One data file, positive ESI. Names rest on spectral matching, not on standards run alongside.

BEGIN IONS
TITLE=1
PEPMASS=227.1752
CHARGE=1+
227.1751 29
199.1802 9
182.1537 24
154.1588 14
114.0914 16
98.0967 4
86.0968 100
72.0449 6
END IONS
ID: Ion formula C12H23N2O2+; adduct and structure open. Class: Carboxylic acids and derivatives. (p = 1.00). Retention 3.2 min.
Peak formulas, by exact mass: 227.1751 C12H23N2O2+ (precursor) | 199.1802 C11H23N2O+ (CO lost) | 182.1537 C11H20NO+ (CH3NO lost) | 154.1588 C10H20N+ (C2H3NO2 lost) | 114.0914 C6H12NO+ | 86.0968 C5H12N+ | 72.0449 C3H6NO+

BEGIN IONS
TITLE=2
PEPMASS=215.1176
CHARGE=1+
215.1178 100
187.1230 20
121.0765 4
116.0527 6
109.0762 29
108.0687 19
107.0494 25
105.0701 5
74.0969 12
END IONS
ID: C13H15N2O+; most likely C13H14N2O as [M+H]+. No structure assigned. (p = 0.93). Retention 3.2 min.
Chance of each structure for C13H14N2O [M+H]+: 2-[(4-aminoanilino)methyl]phenol, Nc1ccc(NCc2ccccc2O)cc1: 21% | 4-[(4-aminoanilino)methyl]phenol, Nc1ccc(NCc2ccc(O)cc2)cc1: 4% | other: 75%
Peak formulas, by exact mass: 215.1178 C13H15N2O+ (precursor) | 187.1230 C12H15N2+ (CO lost) | 121.0765 C7H9N2+ (C6H6O lost) | 109.0762 C6H9N2+ | 108.0687 C6H8N2+• | 107.0494 C7H7O+ | 105.0701 C8H9+

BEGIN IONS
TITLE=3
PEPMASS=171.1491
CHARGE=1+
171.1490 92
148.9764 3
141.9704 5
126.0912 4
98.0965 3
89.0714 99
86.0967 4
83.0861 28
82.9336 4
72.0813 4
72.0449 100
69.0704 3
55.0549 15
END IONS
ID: C9H19N2O+; most likely C9H18N2O as [M+H]+. No structure assigned. (p = 0.94). Retention 2.9 min.
Chance of each structure for C9H18N2O [M+H]+: 3-Cyclohexyl-1,1-dimethylurea, CN(C)C(=O)NC1CCCCC1: 38% | other: 62%
Peak formulas, by exact mass: 171.1490 C9H19N2O+ (precursor) | 89.0714 C3H9N2O+ (C6H10 lost) | 86.0967 C5H12N+ (C4H7NO lost) | 83.0861 C6H11+ (C3H8N2O lost) | 72.0449 C3H6NO+ (C6H13N lost) | 55.0549 C4H7+

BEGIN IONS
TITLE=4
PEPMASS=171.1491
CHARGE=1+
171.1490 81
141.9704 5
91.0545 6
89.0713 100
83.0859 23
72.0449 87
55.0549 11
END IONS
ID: C9H19N2O+; most likely C9H18N2O as [M+H]+. No structure assigned. (p = 0.94). Retention 3.2 min.
Chance of each structure for C9H18N2O [M+H]+: 3-Cyclohexyl-1,1-dimethylurea, CN(C)C(=O)NC1CCCCC1: 38% | other: 62%
Peak formulas, by exact mass: 171.1490 C9H19N2O+ (precursor) | 91.0545 C7H7+ (C2H12N2O lost) | 89.0713 C3H9N2O+ (C6H10 lost) | 83.0859 C6H11+ (C3H8N2O lost) | 72.0449 C3H6NO+ (C6H13N lost) | 55.0549 C4H7+

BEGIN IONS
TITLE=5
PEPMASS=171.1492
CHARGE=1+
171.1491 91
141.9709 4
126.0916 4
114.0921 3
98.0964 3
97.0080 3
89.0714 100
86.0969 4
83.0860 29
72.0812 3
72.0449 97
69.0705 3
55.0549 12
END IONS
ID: C9H19N2O+; most likely C9H18N2O as [M+H]+. No structure assigned. (p = 0.94). Retention 3.1 min.
Chance of each structure for C9H18N2O [M+H]+: 3-Cyclohexyl-1,1-dimethylurea, CN(C)C(=O)NC1CCCCC1: 38% | other: 62%
Peak formulas, by exact mass: 171.1491 C9H19N2O+ (precursor) | 89.0714 C3H9N2O+ (C6H10 lost) | 86.0969 C5H12N+ (C4H7NO lost) | 83.0860 C6H11+ (C3H8N2O lost) | 72.0449 C3H6NO+ (C6H13N lost) | 55.0549 C4H7+

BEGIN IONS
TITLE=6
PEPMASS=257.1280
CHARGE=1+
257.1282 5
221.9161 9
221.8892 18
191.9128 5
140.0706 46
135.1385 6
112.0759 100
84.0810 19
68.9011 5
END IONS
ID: Ion formula C15H17N2O2+; adduct and structure open. (p = 1.00). Retention 3.3 min.
Peak formulas, by exact mass: 257.1282 C15H17N2O2+ (precursor) | 140.0706 C7H10NO2+ | 112.0759 C6H10NO+ | 84.0810 C5H10N+

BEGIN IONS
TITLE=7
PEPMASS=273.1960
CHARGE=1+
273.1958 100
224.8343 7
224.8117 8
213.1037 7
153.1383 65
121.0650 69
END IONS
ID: Ion formula C17H25N2O+; adduct and structure open. (p = 0.99). Retention 2.9 min.
Peak formulas, by exact mass: 273.1958 C17H25N2O+ (precursor) | 153.1383 C9H17N2+ | 121.0650 C8H9O+

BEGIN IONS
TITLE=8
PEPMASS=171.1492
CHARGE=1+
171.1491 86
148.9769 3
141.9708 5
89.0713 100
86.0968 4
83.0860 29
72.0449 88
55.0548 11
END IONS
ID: C9H19N2O+; most likely C9H18N2O as [M+H]+. No structure assigned. (p = 0.94). Retention 3.2 min.
Chance of each structure for C9H18N2O [M+H]+: 3-Cyclohexyl-1,1-dimethylurea, CN(C)C(=O)NC1CCCCC1: 38% | other: 62%
Peak formulas, by exact mass: 171.1491 C9H19N2O+ (precursor) | 89.0713 C3H9N2O+ (C6H10 lost) | 86.0968 C5H12N+ (C4H7NO lost) | 83.0860 C6H11+ (C3H8N2O lost) | 72.0449 C3H6NO+ (C6H13N lost) | 55.0548 C4H7+

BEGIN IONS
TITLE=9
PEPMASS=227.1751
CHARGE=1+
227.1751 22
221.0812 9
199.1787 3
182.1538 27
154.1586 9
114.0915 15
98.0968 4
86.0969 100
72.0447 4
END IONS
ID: Ion formula C12H23N2O2+; adduct and structure open. Class: Carboxylic acids and derivatives. (p = 1.00). Retention 3.0 min.
Peak formulas, by exact mass: 227.1751 C12H23N2O2+ (precursor) | 182.1538 C11H20NO+ (CH3NO lost) | 154.1586 C10H20N+ (C2H3NO2 lost) | 114.0915 C6H12NO+ | 98.0968 C6H12N+ | 86.0969 C5H12N+ | 72.0447 C3H6NO+

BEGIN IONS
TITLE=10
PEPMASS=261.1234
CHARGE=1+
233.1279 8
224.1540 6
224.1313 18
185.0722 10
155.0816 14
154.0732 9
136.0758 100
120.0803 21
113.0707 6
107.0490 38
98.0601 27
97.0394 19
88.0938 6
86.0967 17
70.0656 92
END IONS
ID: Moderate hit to cyclo(tyrosyl-prolyl), O=C1C(Cc2ccc(O)cc2)N=C(O)C2CCCN12; C14H16N2O3 as [M+H]+. The formula is firmer than the structure. (Carboxylic acids and derivatives). Retention 3.0 min.
Peak formulas, by exact mass: 233.1279 C13H17N2O2+ (CO lost) | 155.0816 C7H11N2O2+ | 136.0758 C8H10NO+ | 113.0707 C5H9N2O+ | 107.0490 C7H7O+ | 98.0601 C5H8NO+ | 70.0656 C4H8N+

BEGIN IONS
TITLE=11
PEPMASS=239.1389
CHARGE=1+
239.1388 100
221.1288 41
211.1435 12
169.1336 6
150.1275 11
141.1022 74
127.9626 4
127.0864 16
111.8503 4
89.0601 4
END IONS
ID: Ion formula C12H19N2O3+; adduct and structure open. (p = 0.99). Retention 2.9 min.
Peak formulas, by exact mass: 239.1388 C12H19N2O3+ (precursor) | 221.1288 C12H17N2O2+ (H2O lost) | 211.1435 C11H19N2O2+ (CO lost) | 169.1336 C9H17N2O+ (C3H2O2 lost) | 150.1275 C10H16N+ (C2H3NO3 lost) | 141.1022 C7H13N2O+ (C5H6O2 lost) | 127.0864 C6H11N2O+

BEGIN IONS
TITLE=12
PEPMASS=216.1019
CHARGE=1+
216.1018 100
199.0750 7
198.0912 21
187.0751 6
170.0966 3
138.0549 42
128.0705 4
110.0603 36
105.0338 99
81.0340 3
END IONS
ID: C13H14NO2+; most likely C13H13NO2 as [M+H]+. No structure assigned. (p = 0.96). Retention 3.0 min.
Chance of each structure for C13H13NO2 [M+H]+: 5-phenacyl-2,3-dihydro-1H-pyridin-6-one, O=C1NCCC=C1CC(=O)c1ccccc1: 50% | 3-benzoyl-1-ethenylpyrrolidin-2-one, C=CN1CCC(C(=O)c2ccccc2)C1=O: 6% | other: 44%
Peak formulas, by exact mass: 216.1018 C13H14NO2+ (precursor) | 199.0750 C13H11O2+ (NH3 lost) | 198.0912 C13H12NO+ (H2O lost) | 187.0751 C12H11O2+ (CH3N lost) | 138.0549 C7H8NO2+ (C6H6 lost) | 128.0705 C6H10NO2+ (C7H4 lost) | 110.0603 C6H8NO+ | 105.0338 C7H5O+

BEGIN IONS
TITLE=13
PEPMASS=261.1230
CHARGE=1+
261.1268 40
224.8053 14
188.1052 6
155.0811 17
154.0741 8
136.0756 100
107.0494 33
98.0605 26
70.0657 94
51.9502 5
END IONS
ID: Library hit: cyclo(tyrosyl-prolyl); C14H16N2O3; [M+H]+; O=C1C(Cc2ccc(O)cc2)N=C(O)C2CCCN12. Belongs to Organic acids and derivatives > Carboxylic acids and derivatives. Retention 2.9 min.
Peak formulas, by exact mass: 155.0811 C7H11N2O2+ (piece *C1N=C(O)C2CCCN2C1=O) | 136.0756 C8H10NO+ tyrosine immonium | 107.0494 C7H7O+ hydroxybenzyl | 98.0605 C5H8NO+ | 70.0657 C4H8N+ pyrrolinium (proline/pyrrolidine immonium)

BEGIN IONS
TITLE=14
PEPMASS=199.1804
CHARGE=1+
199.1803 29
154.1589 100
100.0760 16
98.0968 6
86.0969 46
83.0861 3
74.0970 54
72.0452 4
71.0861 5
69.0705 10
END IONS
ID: Ion formula C11H23N2O+; adduct and structure open. May be an in-source fragment. (p = 0.98). Retention 3.1 min.
Peak formulas, by exact mass: 199.1803 C11H23N2O+ (precursor) | 154.1589 C10H20N+ (CH3NO lost) | 100.0760 C5H10NO+ (C6H13N lost) | 98.0968 C6H12N+ | 86.0969 C5H12N+ | 74.0970 C4H12N+ | 71.0861 C5H11+ | 69.0705 C5H9+

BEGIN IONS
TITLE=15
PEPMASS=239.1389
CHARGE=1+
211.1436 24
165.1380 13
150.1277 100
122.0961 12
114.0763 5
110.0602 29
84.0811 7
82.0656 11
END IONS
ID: Best ion formula, uncertain: C12H19N2O3+. (p = 0.80). Retention 3.1 min.
Peak formulas, by exact mass: 211.1436 C11H19N2O2+ (CO lost) | 165.1380 C10H17N2+ (C2H2O3 lost) | 150.1277 C10H16N+ (C2H3NO3 lost) | 122.0961 C8H12N+ | 110.0602 C6H8NO+ | 84.0811 C5H10N+ | 82.0656 C5H8N+

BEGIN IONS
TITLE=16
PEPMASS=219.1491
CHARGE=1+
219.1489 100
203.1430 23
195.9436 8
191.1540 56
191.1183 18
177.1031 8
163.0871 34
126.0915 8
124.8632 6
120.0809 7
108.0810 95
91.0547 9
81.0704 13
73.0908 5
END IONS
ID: Ion formula C13H19N2O+; adduct and structure open. (p = 0.99). Retention 3.2 min.
Peak formulas, by exact mass: 219.1489 C13H19N2O+ (precursor) | 191.1540 C12H19N2+ (CO lost) | 191.1183 C11H15N2O+ (C2H4 lost) | 177.1031 C10H13N2O+ (C3H6 lost) | 163.0871 C9H11N2O+ (C4H8 lost) | 126.0915 C7H12NO+ (C6H7N lost) | 120.0809 C8H10N+ (C5H9NO lost) | 108.0810 C7H10N+ | 91.0547 C7H7+ | 81.0704 C6H9+

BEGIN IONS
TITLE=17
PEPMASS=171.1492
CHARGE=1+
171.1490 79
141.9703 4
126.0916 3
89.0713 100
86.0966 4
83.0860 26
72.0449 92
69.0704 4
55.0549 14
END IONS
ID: C9H19N2O+; most likely C9H18N2O as [M+H]+. No structure assigned. (p = 0.94). Retention 3.0 min.
Chance of each structure for C9H18N2O [M+H]+: 3-Cyclohexyl-1,1-dimethylurea, CN(C)C(=O)NC1CCCCC1: 38% | other: 62%
Peak formulas, by exact mass: 171.1490 C9H19N2O+ (precursor) | 89.0713 C3H9N2O+ (C6H10 lost) | 86.0966 C5H12N+ (C4H7NO lost) | 83.0860 C6H11+ (C3H8N2O lost) | 72.0449 C3H6NO+ (C6H13N lost) | 69.0704 C5H9+ | 55.0549 C4H7+

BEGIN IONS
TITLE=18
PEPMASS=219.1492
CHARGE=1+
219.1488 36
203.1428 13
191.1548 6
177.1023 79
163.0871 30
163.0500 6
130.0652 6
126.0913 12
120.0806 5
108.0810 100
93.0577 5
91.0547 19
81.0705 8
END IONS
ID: Ion formula C13H19N2O+; adduct and structure open. (p = 0.96). Retention 3.1 min.
Peak formulas, by exact mass: 219.1488 C13H19N2O+ (precursor) | 191.1548 C12H19N2+ (CO lost) | 177.1023 C10H13N2O+ (C3H6 lost) | 163.0871 C9H11N2O+ (C4H8 lost) | 130.0652 C9H8N+ (C4H11NO lost) | 126.0913 C7H12NO+ (C6H7N lost) | 120.0806 C8H10N+ (C5H9NO lost) | 108.0810 C7H10N+ | 91.0547 C7H7+ | 81.0705 C6H9+

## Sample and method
Organism or sample type: Escherichia coli
Instrument: Q Exactive HF
Preparation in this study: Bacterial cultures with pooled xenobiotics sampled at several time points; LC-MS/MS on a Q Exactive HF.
Run details: method: Q Exactive HF; time: time point 1
Data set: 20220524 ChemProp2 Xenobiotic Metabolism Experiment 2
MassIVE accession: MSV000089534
